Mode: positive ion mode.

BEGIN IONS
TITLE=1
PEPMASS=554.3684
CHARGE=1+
98.095 7 C6H12N+
113.059 5 C6H9O2+
116.070 16 C5H10NO2+
116.107 13 C6H14NO+
158.117 100 C8H16NO2+
END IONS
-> The ion is C30H52NO8+. Likely class: Organooxygen compounds. RT = 7.7 min

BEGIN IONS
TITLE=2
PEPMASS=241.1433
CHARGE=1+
58.065 6
85.064 6 C5H9O+
111.044 45 C6H7O2+
111.080 8 C7H11O+
123.117 11 C9H15+
125.059 65 C7H9O2+
129.054 7 C6H9O3+
135.116 8 C10H15+
143.070 19 C7H11O3+ (C6H10O lost)
163.111 100 C11H15O+ (C2H6O3 lost)
191.106 24 C12H15O2+ (CH6O2 lost)
195.116 5
199.111 8
205.122 5 C13H17O2+ (2 H2O lost)
209.117 35 C12H17O3+ (CH4O lost)
213.090 7
213.127 10
223.112 5
END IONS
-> The ion is C13H21O4+. RT = 7.4 min

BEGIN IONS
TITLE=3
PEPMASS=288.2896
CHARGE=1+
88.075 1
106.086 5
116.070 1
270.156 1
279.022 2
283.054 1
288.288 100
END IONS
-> The ion is C17H38NO2+. RT = 7.5 min

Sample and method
Source given for the study: environmental samples
Mass spectrometer: LTQ Orbitrap Elite
Extract: PPL solid-phase extraction
Method: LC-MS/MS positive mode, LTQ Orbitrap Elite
Latitude and longitude as deposited: 32.58 N, 117.13 W
Material: seawater or river water
Setting: surf zone
Site: Imperial Beach
Project: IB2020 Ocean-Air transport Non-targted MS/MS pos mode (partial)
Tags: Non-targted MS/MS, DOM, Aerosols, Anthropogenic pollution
